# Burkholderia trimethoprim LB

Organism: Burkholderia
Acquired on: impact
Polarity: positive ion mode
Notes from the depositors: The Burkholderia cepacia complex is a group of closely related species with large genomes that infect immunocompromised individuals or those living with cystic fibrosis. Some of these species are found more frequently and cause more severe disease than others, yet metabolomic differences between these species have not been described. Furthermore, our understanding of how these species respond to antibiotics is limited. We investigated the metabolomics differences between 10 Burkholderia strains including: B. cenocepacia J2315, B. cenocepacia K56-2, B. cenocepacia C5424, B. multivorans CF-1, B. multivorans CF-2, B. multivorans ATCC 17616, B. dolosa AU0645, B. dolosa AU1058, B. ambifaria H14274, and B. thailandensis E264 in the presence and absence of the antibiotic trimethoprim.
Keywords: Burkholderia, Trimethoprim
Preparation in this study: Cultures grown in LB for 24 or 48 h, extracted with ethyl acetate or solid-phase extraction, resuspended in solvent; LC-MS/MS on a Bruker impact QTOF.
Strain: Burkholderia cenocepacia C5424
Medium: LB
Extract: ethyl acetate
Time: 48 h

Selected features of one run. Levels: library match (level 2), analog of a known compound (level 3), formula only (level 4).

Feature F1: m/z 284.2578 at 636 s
{"moz": [67.0542, 69.0697, 81.0697, 83.0852, 84.0810, 95.0853, 97.1009, 109.1010, 123.1164, 238.2526, 239.2558, 284.2581], "y": [0.046, 0.034, 0.151, 0.078, 0.024, 0.225, 0.042, 0.096, 0.035, 1.000, 0.165, 0.733], "ann": ["C5H7+", "", "C6H9+", "C6H11+", "", "C7H11+ loss of C10H23NO2", "C7H13+ loss of C10H21NO2", "C8H13+ loss of C9H21NO2", "", "C16H32N+ loss of CH2O2", "", "C17H34NO2+ (precursor)"]}
-> Ion C17H34NO2+, likely [M+H]+ of C17H33NO2; structure open. Estimated probability 0.96.
Possible structures for C17H33NO2 [M+H]+ (probability): CCCCCCCCCCCC1CCCC(C(=O)O)N1 (in silico), p=0.09; CCCCCCC=CCCCCCCCC(N)C(=O)O (in silico), p=0.08; 5-dodecylpyrrolidine-2-carboxylic acid, CCCCCCCCCCCCC1CCC(C(=O)O)N1, p=0.08; other, p=0.75

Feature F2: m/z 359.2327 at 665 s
{"moz": [118.0649, 130.0651, 132.0804, 142.0653, 144.0809, 146.0600, 159.0916, 170.0595, 188.0704, 189.0731, 205.0969, 206.1003, 313.2266, 359.2325], "y": [0.067, 0.088, 0.099, 0.030, 0.102, 0.446, 0.460, 0.069, 1.000, 0.089, 0.540, 0.073, 0.065, 0.060], "ann": ["C8H8N+", "C9H8N+ indolylmethyl (quinolinium)", "C9H10N+", "", "C10H10N+", "C9H8NO+", "C10H11N2+ tryptophan immonium", "C11H8NO+ loss of C10H23NO2", "C11H10NO2+ loss of C10H21NO", "", "C11H13N2O2+ loss of C10H18O", "", "C20H29N2O+ loss of CH2O2", "C21H31N2O3+ (precursor)"]}
-> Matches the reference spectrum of C10:0 N-Acyl Tryptophan. Formula C21H30N2O3, ion [M+H]+, structure CCCCCCCCCC(=O)NC(Cc1c[nH]c2ccccc12)C(=O)O.

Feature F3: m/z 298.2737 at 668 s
{"moz": [67.0542, 69.0692, 81.0696, 83.0854, 95.0848, 97.1003, 109.1000, 123.1160, 252.2671, 253.2704, 298.2729], "y": [0.020, 0.021, 0.091, 0.060, 0.123, 0.030, 0.072, 0.026, 1.000, 0.158, 0.656], "ann": ["", "", "C6H9+", "C6H11+", "C7H11+", "", "C8H13+ loss of C10H23NO2", "", "C17H34N+ loss of CH2O2", "", "C18H36NO2+ (precursor)"]}
-> Ion C18H36NO2+, likely [M+H]+ of C18H35NO2; structure open. Estimated probability 0.95.
Possible structures for C18H35NO2 [M+H]+ (probability): 2-aminooctadec-9-enoic acid, CCCCCCCCC=CCCCCCCC(N)C(=O)O, p=0.41; 6-dodecylpiperidine-2-carboxylic acid, CCCCCCCCCCCCC1CCCC(C(=O)O)N1, p=0.06; other, p=0.53

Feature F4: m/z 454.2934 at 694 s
{"moz": [85.1006, 98.9833, 282.2800, 313.2743, 314.2781, 393.2401, 436.2836, 454.2944], "y": [0.041, 0.046, 0.142, 1.000, 0.183, 0.069, 0.160, 0.334], "ann": ["", "", "C18H36NO+ loss of C3H9O6P", "C19H37O3+ loss of C2H8NO4P", "", "C19H38O6P+ loss of C2H7NO", "C21H43NO6P+ loss of H2O", "C21H45NO7P+ (precursor)"]}
-> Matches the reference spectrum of LPE 16:0: C21H44NO7P, ion [M+H]+. Class: lysophosphatidylethanolamine.

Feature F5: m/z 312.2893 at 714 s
{"moz": [67.0541, 69.0695, 81.0694, 83.0852, 84.0806, 95.0851, 96.0887, 97.1004, 98.0963, 109.1006, 123.1166, 266.2834, 267.2870, 312.2888], "y": [0.033, 0.032, 0.130, 0.084, 0.020, 0.189, 0.021, 0.082, 0.023, 0.097, 0.030, 1.000, 0.201, 0.917], "ann": ["", "", "C6H9+", "C6H11+", "", "C7H11+", "", "C7H13+", "", "C8H13+", "", "C18H36N+ loss of CH2O2", "", "C19H38NO2+ (precursor)"]}
-> Ion C19H38NO2+, likely [M+H]+ of C19H37NO2; structure open. Class: Carboxylic acids and derivatives. Estimated probability 0.96.

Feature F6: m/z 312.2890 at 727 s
{"moz": [67.0541, 69.0705, 81.0699, 83.0856, 95.0850, 97.1008, 109.1012, 266.2842, 267.2872, 312.2897], "y": [0.037, 0.038, 0.132, 0.081, 0.159, 0.045, 0.102, 1.000, 0.199, 0.833], "ann": ["", "", "C6H9+", "C6H11+", "C7H11+", "C7H13+", "C8H13+", "C18H36N+ loss of CH2O2", "", "C19H38NO2+ (precursor)"]}
-> Ion C19H38NO2+, likely [M+H]+ of C19H37NO2; structure open. Class: Carboxylic acids and derivatives. Estimated probability 0.96.

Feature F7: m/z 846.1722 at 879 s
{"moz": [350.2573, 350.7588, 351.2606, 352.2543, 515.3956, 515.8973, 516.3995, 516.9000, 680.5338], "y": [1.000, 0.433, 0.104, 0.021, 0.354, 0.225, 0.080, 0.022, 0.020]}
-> No confident match or formula.

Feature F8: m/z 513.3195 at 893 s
{"moz": [81.0693, 95.0845, 107.0844, 109.1004, 119.0839, 121.1006, 127.0747, 135.1153, 149.1312, 151.0750, 182.0558, 197.0797, 198.0828, 205.0845, 235.0958, 237.1106, 251.1266, 263.1264, 277.1432, 305.1749, 329.2462, 513.3179], "y": [0.065, 0.031, 0.032, 0.044, 0.043, 0.045, 0.028, 0.034, 0.028, 0.035, 0.028, 1.000, 0.115, 0.033, 0.074, 0.108, 0.029, 0.086, 0.028, 0.041, 0.038, 0.164], "ann": ["C6H9+", "", "", "C8H13+", "C9H11+", "C9H13+", "", "", "", "", "", "C10H13O4+", "", "", "C13H15O4+", "C13H17O4+", "", "C15H19O4+", "", "C18H25O4+", "", "C31H45O6+ (precursor)"]}
-> The ion is best explained as C31H45O6+.

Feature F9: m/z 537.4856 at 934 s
{"moz": [81.0695, 83.0846, 85.1006, 95.0847, 97.0642, 97.1008, 109.1000, 111.1155, 121.1006, 125.0947, 135.1156, 139.1101, 149.1308, 153.1268, 163.1474, 171.1361, 199.1679, 233.2251, 251.2362, 252.2383, 269.2463, 270.2509], "y": [0.070, 0.145, 0.072, 0.109, 0.062, 0.158, 0.088, 0.065, 0.101, 0.081, 0.152, 0.076, 0.159, 0.068, 0.058, 0.061, 0.056, 0.253, 0.939, 0.122, 1.000, 0.123], "ann": ["C6H9+", "C6H11+", "C6H13+", "C7H11+", "C6H9O+", "C7H13+", "C8H13+", "C8H15+", "C9H13+", "C8H13O+", "C10H15+", "C9H15O+", "C11H17+", "C10H17O+", "C12H19+", "C10H19O2+", "C12H23O2+", "C17H29+", "C17H31O+", "", "C17H33O2+", ""]}
-> The ion is C34H65O4+. Class: Fatty Acyls. Estimated probability 1.00.

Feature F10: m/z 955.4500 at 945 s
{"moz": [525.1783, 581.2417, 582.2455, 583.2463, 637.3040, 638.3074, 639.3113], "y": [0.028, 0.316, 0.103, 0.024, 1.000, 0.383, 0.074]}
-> No annotation.

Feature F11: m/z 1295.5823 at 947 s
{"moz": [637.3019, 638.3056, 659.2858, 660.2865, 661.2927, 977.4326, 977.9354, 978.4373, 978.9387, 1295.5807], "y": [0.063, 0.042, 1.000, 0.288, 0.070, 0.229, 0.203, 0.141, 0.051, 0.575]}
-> Not annotated.

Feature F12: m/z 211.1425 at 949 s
{"moz": [70.0643, 86.0957, 98.0599, 138.1274, 154.0735, 211.1432], "y": [0.148, 0.196, 0.219, 0.052, 0.113, 1.000], "ann": ["C4H8N+ loss of C7H11NO2", "C5H12N+ loss of C6H7NO2", "C5H8NO+ loss of C6H11NO", "C9H16N+ loss of C2H3NO2", "C7H10N2O2+•", "C11H19N2O2+ (precursor)"]}
-> [M+H]+ of C11H18N2O2. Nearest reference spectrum Cyclo(proline-leucine), C1(CC(C)C)NC(=O)C2CCCN2C1=O; the fit is partial, so an isomer is as likely. Class: Organic acids and derivatives / Carboxylic acids and derivatives.

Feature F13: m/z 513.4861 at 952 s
{"moz": [71.0848, 81.0690, 83.0850, 85.1006, 89.0589, 95.0844, 97.1001, 103.0737, 109.1000, 123.1161, 125.1307, 137.1303, 221.2240, 239.2360, 240.2394, 257.2463, 258.2494, 275.2572, 301.2105], "y": [0.057, 0.068, 0.064, 0.131, 0.026, 0.175, 0.044, 0.046, 0.118, 0.055, 0.024, 0.057, 0.033, 1.000, 0.162, 0.874, 0.153, 0.110, 0.070], "ann": ["C5H11+", "C6H9+", "C6H11+", "C6H13+", "", "C7H11+", "C7H13+", "C5H11O2+", "C8H13+", "C9H15+", "", "", "", "C16H31O+", "", "C16H33O2+", "", "C16H35O3+", ""]}
-> The ion is C32H65O4+. Class: Fatty Acyls. Estimated probability 1.00.

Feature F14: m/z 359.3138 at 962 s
{"moz": [71.0845, 81.0693, 83.0849, 85.1006, 95.0850, 97.1005, 99.1160, 109.1001, 111.1155, 123.1163, 137.1315, 151.1479, 249.2569, 267.2677, 268.2698, 285.2778, 341.3043, 342.3087], "y": [0.266, 0.287, 0.181, 0.359, 0.533, 0.201, 0.063, 0.314, 0.124, 0.151, 0.095, 0.054, 0.101, 0.714, 0.129, 0.121, 1.000, 0.258], "ann": ["C5H11+", "C6H9+", "C6H11+", "C6H13+", "C7H11+", "C7H13+", "C7H15+", "C8H13+", "C8H15+", "C9H15+", "C10H17+", "C11H19+", "C18H33+ loss of C3H10O4", "C18H35O+ loss of C3H8O3", "", "C18H37O2+ loss of C3H6O2", "C21H41O3+ loss of H2O", ""]}
-> [M+H]+ of C21H42O4. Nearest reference: MG 18:0; the fit is partial. (monoacylglycerol)

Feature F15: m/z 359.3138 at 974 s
{"moz": [67.0540, 69.0697, 71.0850, 81.0694, 83.0851, 85.1006, 95.0849, 97.1006, 99.1160, 109.1006, 111.1166, 113.1320, 123.1161, 125.1311, 137.1321, 151.1472, 249.2566, 267.2677, 268.2712, 285.2785, 341.3047, 342.3076], "y": [0.051, 0.040, 0.208, 0.263, 0.157, 0.268, 0.586, 0.220, 0.045, 0.283, 0.126, 0.034, 0.154, 0.033, 0.096, 0.033, 0.101, 0.909, 0.169, 0.136, 1.000, 0.191], "ann": ["C5H7+", "C5H9+", "C5H11+", "C6H9+", "C6H11+", "C6H13+", "C7H11+", "C7H13+", "C7H15+", "C8H13+", "C8H15+", "", "C9H15+", "C9H17+", "C10H17+", "C11H19+", "C18H33+ loss of C3H10O4", "C18H35O+ loss of C3H8O3", "", "C18H37O2+ loss of C3H6O2", "C21H41O3+ loss of H2O", ""]}
-> Level 3: C21H42O4 | [M+H]+ | MG 18:0 or isomer. Class: monoacylglycerol.

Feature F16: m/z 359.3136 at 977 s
{"moz": [67.0543, 69.0694, 71.0848, 81.0694, 83.0850, 85.1007, 95.0851, 96.0885, 97.1006, 99.1162, 109.1006, 111.1161, 113.1321, 123.1163, 137.1320, 151.1471, 249.2579, 267.2676, 268.2711, 285.2782, 341.3050, 342.3077], "y": [0.036, 0.041, 0.169, 0.221, 0.121, 0.260, 0.487, 0.041, 0.176, 0.038, 0.258, 0.084, 0.035, 0.138, 0.097, 0.035, 0.094, 0.859, 0.150, 0.109, 1.000, 0.196], "ann": ["C5H7+", "C5H9+", "C5H11+", "C6H9+", "C6H11+", "C6H13+", "C7H11+", "", "C7H13+", "C7H15+", "C8H13+", "C8H15+", "", "C9H15+", "C10H17+", "C11H19+", "C18H33+ loss of C3H10O4", "C18H35O+ loss of C3H8O3", "", "C18H37O2+ loss of C3H6O2", "C21H41O3+ loss of H2O", ""]}
-> Level 3: C21H42O4 | [M+H]+ | MG 18:0 or isomer. (monoacylglycerol)

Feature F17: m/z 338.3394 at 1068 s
{"moz": [69.0697, 83.0852, 86.0595, 95.0847, 97.0638, 97.1004, 100.0746, 107.0847, 111.1159, 114.0905, 121.0998, 128.1059, 303.3036, 321.3149, 338.3404], "y": [0.054, 0.097, 0.045, 0.056, 0.052, 0.109, 0.053, 0.055, 0.046, 0.067, 0.053, 0.051, 0.081, 0.199, 1.000], "ann": ["C5H9+", "C6H11+", "", "C7H11+", "", "C7H13+", "C5H10NO+", "C8H11+", "C8H15+", "C6H12NO+", "C9H13+", "", "C22H39+ loss of H2O + NH3", "C22H41O+ loss of NH3", "C22H44NO+ (precursor)"]}
-> C22H43NO, [M+H]+: FA 22:1 amide or an isomer (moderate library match). Class: fatty acid amide.

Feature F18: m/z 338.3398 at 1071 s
{"moz": [69.0693, 81.0691, 83.0849, 86.0594, 93.0693, 95.0848, 97.0642, 97.1005, 100.0749, 107.0848, 109.1006, 111.0797, 111.1160, 114.0906, 121.1004, 128.1063, 135.1161, 149.1318, 303.3036, 321.3143, 322.3179, 338.3410], "y": [0.053, 0.055, 0.122, 0.030, 0.044, 0.069, 0.046, 0.100, 0.054, 0.038, 0.042, 0.038, 0.036, 0.050, 0.046, 0.026, 0.043, 0.029, 0.075, 0.195, 0.043, 1.000], "ann": ["", "C6H9+", "C6H11+", "C4H8NO+", "C7H9+", "C7H11+", "C6H9O+", "C7H13+", "C5H10NO+", "C8H11+", "C8H13+", "C7H11O+", "C8H15+", "C6H12NO+", "C9H13+", "C7H14NO+", "C10H15+", "C11H17+ loss of C11H27NO", "C22H39+ loss of H2O + NH3", "C22H41O+ loss of NH3", "", "C22H44NO+ (precursor)"]}
-> [M+H]+ of FA 22:1 amide, C22H43NO; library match, given at the level the spectrum supports. The chain is known only by its carbons and double bonds. Compound class: fatty acid amide.

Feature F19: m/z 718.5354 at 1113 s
{"moz": [71.0839, 81.0690, 83.0849, 85.1003, 93.0693, 95.0850, 97.0999, 109.1003, 111.1155, 121.1008, 123.1162, 135.1161, 151.1479, 239.2366, 325.2734, 563.5020, 564.5071, 565.5107, 575.5011, 576.5046, 716.5222, 718.5365], "y": [0.048, 0.151, 0.130, 0.064, 0.055, 0.281, 0.123, 0.200, 0.049, 0.097, 0.107, 0.103, 0.058, 0.099, 0.065, 1.000, 0.342, 0.071, 0.146, 0.111, 0.054, 0.625], "ann": ["", "C6H9+", "C6H11+", "C6H13+", "C7H9+", "C7H11+", "C7H13+", "C8H13+", "C8H15+", "C9H13+", "C9H15+", "C10H15+", "C11H19+", "C16H31O+", "C20H37O3+", "C36H67O4+ loss of C3H10NO4P", "", "", "C37H67O4+ loss of C2H10NO4P", "C33H71NO4P+ loss of C6H6O4", "", "C39H77NO8P+ (precursor)"]}
-> The ion is C39H77NO8P+. Class: Glycerophospholipids. Estimated probability 0.99.

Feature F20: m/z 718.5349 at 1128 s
{"moz": [71.0844, 81.0693, 83.0849, 85.1003, 93.0690, 95.0849, 97.1005, 109.1004, 111.1160, 121.1006, 123.1158, 135.1161, 149.1319, 156.0413, 233.2248, 239.2364, 563.5031, 564.5066, 565.5118, 575.5027, 576.5061, 718.5370], "y": [0.050, 0.118, 0.130, 0.080, 0.050, 0.294, 0.140, 0.168, 0.051, 0.088, 0.107, 0.122, 0.061, 0.046, 0.053, 0.081, 1.000, 0.388, 0.073, 0.128, 0.072, 0.718], "ann": ["C5H11+", "C6H9+", "C6H11+", "C6H13+", "C7H9+", "C7H11+", "C7H13+", "C8H13+", "C8H15+", "C9H13+", "C9H15+", "C10H15+", "C11H17+", "C3H11NO4P+", "C17H29+", "C16H31O+", "C36H67O4+ loss of C3H10NO4P", "", "", "C37H67O4+ loss of C2H10NO4P", "C33H71NO4P+ loss of C6H6O4", "C39H77NO8P+ (precursor)"]}
-> The ion is C39H77NO8P+. Class: Glycerophospholipids. Estimated probability 0.99.

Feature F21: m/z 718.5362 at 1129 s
{"moz": [71.0852, 81.0692, 83.0847, 85.1002, 95.0849, 97.1005, 109.1003, 111.1163, 121.1002, 123.1161, 135.1161, 137.1322, 149.1317, 233.2253, 239.2358, 325.2723, 563.5027, 564.5067, 565.5076, 575.5013, 576.5062, 718.5379], "y": [0.055, 0.139, 0.124, 0.094, 0.262, 0.098, 0.161, 0.053, 0.092, 0.091, 0.102, 0.066, 0.049, 0.054, 0.112, 0.046, 1.000, 0.395, 0.074, 0.125, 0.088, 0.686], "ann": ["C5H11+", "C6H9+", "C6H11+", "C6H13+", "C7H11+", "C7H13+", "C8H13+", "C8H15+", "C9H13+", "C9H15+", "C10H15+", "C10H17+", "C11H17+", "C17H29+", "C16H31O+", "C20H37O3+", "C36H67O4+ loss of C3H10NO4P", "", "", "C37H67O4+ loss of C2H10NO4P", "C33H71NO4P+ loss of C6H6O4", "C39H77NO8P+ (precursor)"]}
-> The ion is C39H77NO8P+. Class: Glycerophospholipids. Estimated probability 0.99.

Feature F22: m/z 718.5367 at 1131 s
{"moz": [69.0698, 71.0847, 81.0691, 83.0847, 85.1009, 95.0847, 97.1003, 109.1003, 121.1004, 123.1160, 135.1158, 137.1311, 239.2364, 251.2346, 325.2729, 563.5021, 564.5057, 565.5084, 575.5038, 576.5049, 577.5130, 718.5359], "y": [0.052, 0.052, 0.118, 0.134, 0.078, 0.253, 0.138, 0.152, 0.094, 0.079, 0.111, 0.045, 0.106, 0.056, 0.045, 1.000, 0.383, 0.066, 0.099, 0.063, 0.050, 0.732], "ann": ["C5H9+", "C5H11+", "C6H9+", "C6H11+", "C6H13+", "C7H11+", "C7H13+", "C8H13+", "C9H13+", "C9H15+", "C10H15+", "C10H17+", "C16H31O+", "C17H31O+", "C20H37O3+", "C36H67O4+ loss of C3H10NO4P", "", "", "C37H67O4+ loss of C2H10NO4P", "C33H71NO4P+ loss of C6H6O4", "C37H69O4+ loss of C2H8NO4P", "C39H77NO8P+ (precursor)"]}
-> The ion is C39H77NO8P+. Class: Glycerophospholipids. Estimated probability 0.99.

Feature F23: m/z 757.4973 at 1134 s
{"moz": [81.0693, 95.0845, 195.0021, 757.4985], "y": [0.065, 0.055, 1.000, 0.455], "ann": ["C6H9+", "C7H11+", "C3H9NaO6P+", "C39H75NaO10P+ (precursor)"]}
-> Ion C39H75NaO10P+, likely [M+Na]+ of C39H75O10P; structure open. Class: Glycerophospholipids. Estimated probability 0.98.

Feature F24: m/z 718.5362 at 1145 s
{"moz": [69.0695, 81.0690, 83.0850, 85.1003, 93.0688, 95.0847, 97.1004, 109.1002, 111.1159, 121.1005, 123.1162, 135.1159, 137.1314, 149.1310, 233.2260, 239.2352, 563.5020, 564.5054, 565.5098, 575.5014, 576.5079, 718.5372], "y": [0.062, 0.184, 0.124, 0.089, 0.054, 0.359, 0.146, 0.194, 0.072, 0.108, 0.105, 0.136, 0.086, 0.075, 0.054, 0.105, 1.000, 0.442, 0.070, 0.128, 0.076, 0.860], "ann": ["C5H9+", "C6H9+", "C6H11+", "C6H13+", "C7H9+", "C7H11+", "C7H13+", "C8H13+", "C8H15+", "C9H13+", "C9H15+", "C10H15+", "C10H17+", "C11H17+", "C17H29+", "C16H31O+", "C36H67O4+ loss of C3H10NO4P", "", "", "C37H67O4+ loss of C2H10NO4P", "C33H71NO4P+ loss of C6H6O4", "C39H77NO8P+ (precursor)"]}
-> The ion is C39H77NO8P+. Class: Glycerophospholipids. Estimated probability 0.99.

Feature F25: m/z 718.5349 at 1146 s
{"moz": [71.0846, 81.0691, 83.0850, 85.1003, 95.0850, 97.1006, 109.1006, 121.0999, 123.1156, 135.1162, 137.1314, 149.1314, 151.1473, 233.2258, 239.2365, 325.2725, 563.5027, 564.5058, 565.5101, 575.5045, 576.5051, 718.5372], "y": [0.071, 0.147, 0.124, 0.068, 0.282, 0.132, 0.191, 0.101, 0.092, 0.169, 0.065, 0.069, 0.051, 0.064, 0.081, 0.053, 1.000, 0.439, 0.058, 0.130, 0.068, 0.771], "ann": ["C5H11+", "C6H9+", "C6H11+", "C6H13+", "C7H11+", "C7H13+", "C8H13+", "C9H13+", "C9H15+", "C10H15+", "C10H17+", "C11H17+", "C11H19+", "C17H29+", "C16H31O+", "C20H37O3+", "C36H67O4+ loss of C3H10NO4P", "", "", "C37H67O4+ loss of C2H10NO4P", "C33H71NO4P+ loss of C6H6O4", "C39H77NO8P+ (precursor)"]}
-> The ion is C39H77NO8P+. Class: Glycerophospholipids. Estimated probability 0.99.
